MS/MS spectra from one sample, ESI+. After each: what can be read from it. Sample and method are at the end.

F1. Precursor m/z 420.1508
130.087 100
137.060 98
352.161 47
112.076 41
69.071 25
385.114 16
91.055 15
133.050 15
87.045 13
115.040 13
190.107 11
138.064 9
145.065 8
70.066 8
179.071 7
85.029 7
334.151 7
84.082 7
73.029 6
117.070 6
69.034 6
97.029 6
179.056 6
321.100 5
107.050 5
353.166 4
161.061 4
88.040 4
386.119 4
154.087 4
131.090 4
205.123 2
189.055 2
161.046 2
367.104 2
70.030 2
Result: Composition C17H26NO11+; not identified further. (p = 0.94). Retention 6.6 min.
Peak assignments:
69.034 = C4H5O+
69.071 = C5H9+
73.029 = C3H5O2+
85.029 = C4H5O2+
87.045 = C4H7O2+
91.055 = C7H7+
97.029 = C5H5O2+
107.050 = C7H7O+
115.040 = C5H7O3+
117.070 = C9H9+
133.050 = C5H9O4+
137.060 = C8H9O2+
145.065 = C10H9O+
179.056 = C6H11O6+
179.071 = C10H11O3+
334.151 = C14H24NO8+
385.114 = C17H21O10+

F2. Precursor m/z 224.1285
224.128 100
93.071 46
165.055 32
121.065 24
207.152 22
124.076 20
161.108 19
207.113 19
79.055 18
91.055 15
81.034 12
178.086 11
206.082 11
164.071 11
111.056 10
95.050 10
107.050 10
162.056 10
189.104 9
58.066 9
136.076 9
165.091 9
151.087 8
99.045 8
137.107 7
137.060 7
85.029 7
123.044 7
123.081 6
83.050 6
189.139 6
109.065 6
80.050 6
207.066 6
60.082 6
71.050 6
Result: Composition C12H18NO3+; not identified further. (p = 0.98). Retention 6.9 min.
Peak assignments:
58.066 = C3H8N+
60.082 = C3H10N+
71.050 = C4H7O+
79.055 = C6H7+
80.050 = C5H6N+
81.034 = C5H5O+
83.050 = C5H7O+
85.029 = C4H5O2+
91.055 = C7H7+
93.071 = C7H9+
95.050 = C6H7O+
99.045 = C5H7O2+
107.050 = C7H7O+
109.065 = C7H9O+
121.065 = C8H9O+
123.044 = C7H7O2+
123.081 = C8H11O+
124.076 = C7H10NO+
136.076 = C8H10NO+
137.060 = C8H9O2+
162.056 = C9H8NO2+
164.071 = C9H10NO2+
165.055 = C9H9O3+
165.091 = C10H13O2+
224.128 = C12H18NO3+ (precursor)

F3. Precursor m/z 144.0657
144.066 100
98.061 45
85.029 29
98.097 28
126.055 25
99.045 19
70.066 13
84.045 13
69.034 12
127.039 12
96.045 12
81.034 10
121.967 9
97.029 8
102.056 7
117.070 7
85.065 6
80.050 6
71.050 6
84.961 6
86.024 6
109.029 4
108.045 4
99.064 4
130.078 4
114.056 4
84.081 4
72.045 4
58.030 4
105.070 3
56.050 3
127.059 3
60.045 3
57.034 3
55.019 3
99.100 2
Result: Composition C6H10NO3+; not identified further. (p = 1.00). Retention 7.0 min.
Peak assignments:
55.019 = C3H3O+
56.050 = C3H6N+
57.034 = C3H5O+
58.030 = C2H4NO+
60.045 = C2H6NO+
69.034 = C4H5O+
70.066 = C4H8N+
71.050 = C4H7O+
72.045 = C3H6NO+
80.050 = C5H6N+
81.034 = C5H5O+
84.045 = C4H6NO+
85.029 = C4H5O2+
85.065 = C5H9O+
86.024 = C3H4NO2+
96.045 = C5H6NO+
97.029 = C5H5O2+
98.061 = C5H8NO+
99.045 = C5H7O2+
102.056 = C4H8NO2+
108.045 = C6H6NO+
109.029 = C6H5O2+
114.056 = C5H8NO2+
126.055 = C6H8NO2+
127.039 = C6H7O3+
144.066 = C6H10NO3+ (precursor)

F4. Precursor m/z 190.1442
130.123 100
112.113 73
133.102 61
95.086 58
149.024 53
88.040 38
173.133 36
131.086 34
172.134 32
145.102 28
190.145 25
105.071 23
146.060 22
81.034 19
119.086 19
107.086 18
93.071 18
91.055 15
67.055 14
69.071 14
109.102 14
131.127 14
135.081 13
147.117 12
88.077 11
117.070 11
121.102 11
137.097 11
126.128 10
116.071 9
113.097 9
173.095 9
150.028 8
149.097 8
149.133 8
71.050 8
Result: Ion C9H20NO3+, likely [M+H]+ of C9H19NO3; structure open. Likely class: Carboxylic acids and derivatives. (p = 0.99). Retention 6.6 min.
Peak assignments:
67.055 = C5H7+
69.071 = C5H9+
71.050 = C4H7O+
81.034 = C5H5O+
88.040 = C3H6NO2+
88.077 = C4H10NO+
91.055 = C7H7+
93.071 = C7H9+
95.086 = C7H11+
105.071 = C8H9+
107.086 = C8H11+
109.102 = C8H13+
112.113 = C7H14N+
113.097 = C7H13O+
116.071 = C5H10NO2+
119.086 = C9H11+
126.128 = C8H16N+
130.123 = C7H16NO+
137.097 = C9H13O+
172.134 = C9H18NO2+
190.145 = C9H20NO3+ (precursor)

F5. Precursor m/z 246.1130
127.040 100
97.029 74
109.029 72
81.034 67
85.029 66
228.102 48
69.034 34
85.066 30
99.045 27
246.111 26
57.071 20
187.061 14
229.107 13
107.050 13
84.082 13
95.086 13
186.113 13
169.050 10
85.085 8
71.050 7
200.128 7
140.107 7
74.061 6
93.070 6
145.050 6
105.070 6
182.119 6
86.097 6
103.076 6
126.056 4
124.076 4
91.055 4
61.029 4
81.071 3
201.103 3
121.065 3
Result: Composition C14H16NO3+; not identified further. (p = 0.99). Retention 6.7 min.
Peak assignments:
57.071 = C4H9+
69.034 = C4H5O+
71.050 = C4H7O+
74.061 = C3H8NO+
81.034 = C5H5O+
84.082 = C5H10N+
85.029 = C4H5O2+
85.066 = C5H9O+
93.070 = C7H9+
95.086 = C7H11+
97.029 = C5H5O2+
99.045 = C5H7O2+
103.076 = C5H11O2+
105.070 = C8H9+
107.050 = C7H7O+
109.029 = C6H5O2+
127.040 = C6H7O3+
228.102 = C14H14NO2+
246.111 = C14H16NO3+ (precursor)

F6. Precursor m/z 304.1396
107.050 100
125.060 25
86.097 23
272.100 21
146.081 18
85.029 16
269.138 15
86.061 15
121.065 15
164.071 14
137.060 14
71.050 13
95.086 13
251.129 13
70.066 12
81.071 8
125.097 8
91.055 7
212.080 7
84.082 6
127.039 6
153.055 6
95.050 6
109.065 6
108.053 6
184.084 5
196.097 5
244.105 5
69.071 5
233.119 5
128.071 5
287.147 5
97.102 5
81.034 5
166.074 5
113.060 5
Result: Composition C13H22NO7+; not identified further. (p = 1.00). Retention 6.7 min.
Peak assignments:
69.071 = C5H9+
71.050 = C4H7O+
81.034 = C5H5O+
81.071 = C6H9+
85.029 = C4H5O2+
91.055 = C7H7+
95.050 = C6H7O+
95.086 = C7H11+
97.102 = C7H13+
107.050 = C7H7O+
109.065 = C7H9O+
113.060 = C6H9O2+
121.065 = C8H9O+
125.060 = C7H9O2+
125.097 = C8H13O+
127.039 = C6H7O3+
137.060 = C8H9O2+
153.055 = C8H9O3+
164.071 = C9H10NO2+

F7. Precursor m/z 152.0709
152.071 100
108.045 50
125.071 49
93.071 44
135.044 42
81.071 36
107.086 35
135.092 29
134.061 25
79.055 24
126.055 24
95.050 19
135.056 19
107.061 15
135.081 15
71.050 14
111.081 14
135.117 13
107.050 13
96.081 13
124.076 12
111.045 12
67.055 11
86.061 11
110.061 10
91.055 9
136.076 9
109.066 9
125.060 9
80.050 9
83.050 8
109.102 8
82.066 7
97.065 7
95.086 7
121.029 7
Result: Composition C8H10NO2+; not identified further. (p = 0.99). Retention 6.8 min.
Peak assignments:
67.055 = C5H7+
71.050 = C4H7O+
79.055 = C6H7+
80.050 = C5H6N+
81.071 = C6H9+
82.066 = C5H8N+
83.050 = C5H7O+
86.061 = C4H8NO+
91.055 = C7H7+
93.071 = C7H9+
95.050 = C6H7O+
96.081 = C6H10N+
97.065 = C6H9O+
107.050 = C7H7O+
108.045 = C6H6NO+
109.066 = C7H9O+
110.061 = C6H8NO+
111.045 = C6H7O2+
121.029 = C7H5O2+
124.076 = C7H10NO+
125.060 = C7H9O2+
126.055 = C6H8NO2+
134.061 = C8H8NO+
135.044 = C8H7O2+
152.071 = C8H10NO2+ (precursor)

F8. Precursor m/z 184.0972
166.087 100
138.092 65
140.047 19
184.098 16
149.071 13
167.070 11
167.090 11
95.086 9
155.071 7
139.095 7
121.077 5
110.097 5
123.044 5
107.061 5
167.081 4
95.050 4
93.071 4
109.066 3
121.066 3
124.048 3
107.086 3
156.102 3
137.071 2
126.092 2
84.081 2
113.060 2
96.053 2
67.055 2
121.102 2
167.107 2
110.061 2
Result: Ion C9H14NO3+, likely [M+H]+ of C9H13NO3; structure open. (p = 0.71). Retention 6.3 min.
Peak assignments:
95.050 = C6H7O+
95.086 = C7H11+
110.097 = C7H12N+
123.044 = C7H7O2+
138.092 = C8H12NO+
140.047 = C7H8O3+•
155.071 = C8H11O3+
166.087 = C9H12NO2+
167.070 = C9H11O3+
184.098 = C9H14NO3+ (precursor)

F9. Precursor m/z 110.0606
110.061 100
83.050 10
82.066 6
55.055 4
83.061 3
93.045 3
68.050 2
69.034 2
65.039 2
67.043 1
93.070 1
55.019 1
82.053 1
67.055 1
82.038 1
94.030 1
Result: Composition C6H8NO+; not identified further. (p = 0.95). Retention 6.5 min.
Peak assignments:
55.019 = C3H3O+
55.055 = C4H7+
65.039 = C5H5+
67.055 = C5H7+
68.050 = C4H6N+
69.034 = C4H5O+
82.066 = C5H8N+
83.050 = C5H7O+
94.030 = C5H4NO+
110.061 = C6H8NO+ (precursor)

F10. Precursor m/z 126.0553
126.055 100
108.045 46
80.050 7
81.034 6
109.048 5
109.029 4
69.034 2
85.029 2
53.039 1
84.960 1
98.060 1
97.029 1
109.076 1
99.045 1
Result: Composition C6H8NO2+; not identified further. (p = 1.00). Retention 7.0 min.
Peak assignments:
69.034 = C4H5O+
80.050 = C5H6N+
81.034 = C5H5O+
85.029 = C4H5O2+
108.045 = C6H6NO+
109.029 = C6H5O2+
126.055 = C6H8NO2+ (precursor)

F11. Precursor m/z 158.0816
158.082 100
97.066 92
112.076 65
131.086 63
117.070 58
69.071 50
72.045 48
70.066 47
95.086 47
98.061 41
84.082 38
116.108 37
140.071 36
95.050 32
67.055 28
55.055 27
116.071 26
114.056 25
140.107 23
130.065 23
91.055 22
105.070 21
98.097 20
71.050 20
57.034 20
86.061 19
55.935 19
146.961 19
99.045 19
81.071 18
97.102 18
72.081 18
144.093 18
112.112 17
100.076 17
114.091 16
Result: Composition C7H12NO3+; not identified further. (p = 0.99). Retention 6.8 min.
Peak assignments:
55.055 = C4H7+
57.034 = C3H5O+
67.055 = C5H7+
69.071 = C5H9+
70.066 = C4H8N+
71.050 = C4H7O+
72.045 = C3H6NO+
72.081 = C4H10N+
81.071 = C6H9+
84.082 = C5H10N+
86.061 = C4H8NO+
95.050 = C6H7O+
97.066 = C6H9O+
98.061 = C5H8NO+
99.045 = C5H7O2+
100.076 = C5H10NO+
112.076 = C6H10NO+
114.056 = C5H8NO2+
114.091 = C6H12NO+
116.071 = C5H10NO2+
140.071 = C7H10NO2+
158.082 = C7H12NO3+ (precursor)

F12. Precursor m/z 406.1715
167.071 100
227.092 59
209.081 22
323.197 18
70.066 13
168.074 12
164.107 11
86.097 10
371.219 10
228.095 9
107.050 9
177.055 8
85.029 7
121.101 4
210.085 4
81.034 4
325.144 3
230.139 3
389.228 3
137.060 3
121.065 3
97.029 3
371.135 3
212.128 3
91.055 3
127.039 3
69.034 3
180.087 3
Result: Ion C17H28NO10+, likely [M+NH4]+ of C17H24O10; structure open. (p = 1.00). Retention 6.9 min.
Peak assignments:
85.029 = C4H5O2+
107.050 = C7H7O+
121.101 = C9H13+
164.107 = C10H14NO+
167.071 = C9H11O3+
177.055 = C10H9O3+
209.081 = C11H13O4+
227.092 = C11H15O5+

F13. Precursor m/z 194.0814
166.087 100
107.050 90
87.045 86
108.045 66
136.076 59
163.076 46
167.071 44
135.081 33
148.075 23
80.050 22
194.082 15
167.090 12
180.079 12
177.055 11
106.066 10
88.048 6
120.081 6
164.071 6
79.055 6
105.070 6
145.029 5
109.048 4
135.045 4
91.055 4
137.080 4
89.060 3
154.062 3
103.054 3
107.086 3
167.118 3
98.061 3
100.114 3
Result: Composition C10H12NO3+; not identified further. (p = 0.98). Retention 7.0 min.
Peak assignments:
79.055 = C6H7+
80.050 = C5H6N+
87.045 = C4H7O2+
105.070 = C8H9+
106.066 = C7H8N+
107.050 = C7H7O+
108.045 = C6H6NO+
120.081 = C8H10N+
135.081 = C9H11O+
136.076 = C8H10NO+
145.029 = C9H5O2+
164.071 = C9H10NO2+
166.087 = C9H12NO2+
167.071 = C9H11O3+
177.055 = C10H9O3+
194.082 = C10H12NO3+ (precursor)

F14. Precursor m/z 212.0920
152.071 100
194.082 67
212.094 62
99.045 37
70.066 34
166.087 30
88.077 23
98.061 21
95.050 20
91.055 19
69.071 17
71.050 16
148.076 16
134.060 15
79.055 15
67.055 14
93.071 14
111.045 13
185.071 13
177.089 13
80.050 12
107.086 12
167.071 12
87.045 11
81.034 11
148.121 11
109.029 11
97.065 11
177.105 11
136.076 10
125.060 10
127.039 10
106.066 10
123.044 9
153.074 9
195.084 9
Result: Composition C10H14NO4+; not identified further. (p = 0.99). Retention 7.0 min.
Peak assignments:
67.055 = C5H7+
69.071 = C5H9+
70.066 = C4H8N+
71.050 = C4H7O+
79.055 = C6H7+
80.050 = C5H6N+
81.034 = C5H5O+
87.045 = C4H7O2+
88.077 = C4H10NO+
91.055 = C7H7+
93.071 = C7H9+
95.050 = C6H7O+
97.065 = C6H9O+
98.061 = C5H8NO+
99.045 = C5H7O2+
106.066 = C7H8N+
107.086 = C8H11+
109.029 = C6H5O2+
111.045 = C6H7O2+
123.044 = C7H7O2+
125.060 = C7H9O2+
127.039 = C6H7O3+
134.060 = C8H8NO+
136.076 = C8H10NO+
148.076 = C9H10NO+
152.071 = C8H10NO2+
166.087 = C9H12NO2+
167.071 = C9H11O3+
194.082 = C10H12NO3+
212.094 = C10H14NO4+ (precursor)

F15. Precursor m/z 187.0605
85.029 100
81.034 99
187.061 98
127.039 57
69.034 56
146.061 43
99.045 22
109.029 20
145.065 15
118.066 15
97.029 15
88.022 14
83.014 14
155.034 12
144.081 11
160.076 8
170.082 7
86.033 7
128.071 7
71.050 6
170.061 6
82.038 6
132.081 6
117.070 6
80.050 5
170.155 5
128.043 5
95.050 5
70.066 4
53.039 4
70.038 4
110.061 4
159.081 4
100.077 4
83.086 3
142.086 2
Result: Composition C8H11O5+; not identified further. (p = 1.00). Retention 6.7 min.
Possible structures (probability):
CC(=O)OC1C2OCC(O2)C(O)C1O as [M+H-H2O]+ 15%
CC(=O)OC1C(O)C2COC(O2)C1O as [M+H-H2O]+ 12%
CC(=O)OC1C2OCC(O2)C2OC21 as [M+H]+ 3%
something else 70%
Peak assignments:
53.039 = C4H5+
69.034 = C4H5O+
71.050 = C4H7O+
81.034 = C5H5O+
83.014 = C4H3O2+
85.029 = C4H5O2+
95.050 = C6H7O+
97.029 = C5H5O2+
99.045 = C5H7O2+
109.029 = C6H5O2+
127.039 = C6H7O3+
155.034 = C7H7O4+
187.061 = C8H11O5+ (precursor)

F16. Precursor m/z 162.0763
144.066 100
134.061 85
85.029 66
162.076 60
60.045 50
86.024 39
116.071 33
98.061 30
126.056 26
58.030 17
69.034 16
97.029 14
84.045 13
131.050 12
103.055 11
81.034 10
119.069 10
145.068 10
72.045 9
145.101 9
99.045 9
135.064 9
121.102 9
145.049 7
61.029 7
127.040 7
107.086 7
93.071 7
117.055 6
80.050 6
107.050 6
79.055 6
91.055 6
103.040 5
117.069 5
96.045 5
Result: Composition C6H12NO4+; not identified further. (p = 1.00). Retention 7.0 min.
Possible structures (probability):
2-amino-3,4,5,6-tetrahydroxyhexanal, NC(C=O)C(O)C(O)C(O)CO as [M+H-H2O]+ 11%
Glucosamine, NC1C(O)OC(CO)C(O)C1O as [M+H-H2O]+ 5%
3-amino-2,3-dideoxy-scyllo-inosose, NC1CC(=O)C(O)C(O)C1O as [M+H]+ 3%
something else 81%
Peak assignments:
58.030 = C2H4NO+
60.045 = C2H6NO+
61.029 = C2H5O2+
69.034 = C4H5O+
72.045 = C3H6NO+
80.050 = C5H6N+
81.034 = C5H5O+
84.045 = C4H6NO+
85.029 = C4H5O2+
86.024 = C3H4NO2+
96.045 = C5H6NO+
97.029 = C5H5O2+
98.061 = C5H8NO+
99.045 = C5H7O2+
103.040 = C4H7O3+
116.071 = C5H10NO2+
117.055 = C5H9O3+
126.056 = C6H8NO2+
127.040 = C6H7O3+
144.066 = C6H10NO3+
162.076 = C6H12NO4+ (precursor)

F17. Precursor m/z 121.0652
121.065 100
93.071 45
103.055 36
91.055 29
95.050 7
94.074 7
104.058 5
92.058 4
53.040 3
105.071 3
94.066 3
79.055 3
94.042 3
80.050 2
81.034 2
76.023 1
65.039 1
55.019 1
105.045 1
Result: Composition C8H9O+; not identified further. Likely class: Benzene and substituted derivatives. (p = 1.00). Retention 6.6 min.
Peak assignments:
53.040 = C4H5+
79.055 = C6H7+
91.055 = C7H7+
93.071 = C7H9+
95.050 = C6H7O+
103.055 = C8H7+
121.065 = C8H9O+ (precursor)

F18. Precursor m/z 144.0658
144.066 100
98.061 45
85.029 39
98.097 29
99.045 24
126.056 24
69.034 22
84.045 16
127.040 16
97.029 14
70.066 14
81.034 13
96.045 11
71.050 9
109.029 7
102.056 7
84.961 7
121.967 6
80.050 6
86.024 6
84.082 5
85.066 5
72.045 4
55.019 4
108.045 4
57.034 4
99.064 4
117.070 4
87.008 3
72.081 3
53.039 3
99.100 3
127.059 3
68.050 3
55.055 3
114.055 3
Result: Composition C6H10NO3+; not identified further. (p = 0.99). Retention 6.2 min.
Peak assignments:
53.039 = C4H5+
55.019 = C3H3O+
55.055 = C4H7+
57.034 = C3H5O+
68.050 = C4H6N+
69.034 = C4H5O+
70.066 = C4H8N+
71.050 = C4H7O+
72.045 = C3H6NO+
72.081 = C4H10N+
80.050 = C5H6N+
81.034 = C5H5O+
84.045 = C4H6NO+
85.029 = C4H5O2+
85.066 = C5H9O+
86.024 = C3H4NO2+
87.008 = C3H3O3+
96.045 = C5H6NO+
97.029 = C5H5O2+
98.061 = C5H8NO+
99.045 = C5H7O2+
102.056 = C4H8NO2+
108.045 = C6H6NO+
109.029 = C6H5O2+
114.055 = C5H8NO2+
126.056 = C6H8NO2+
127.040 = C6H7O3+
144.066 = C6H10NO3+ (precursor)

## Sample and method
Organism: Cyrtopodium glutiniferum
Mass spectrometer: Q Exactive Plus
Preparation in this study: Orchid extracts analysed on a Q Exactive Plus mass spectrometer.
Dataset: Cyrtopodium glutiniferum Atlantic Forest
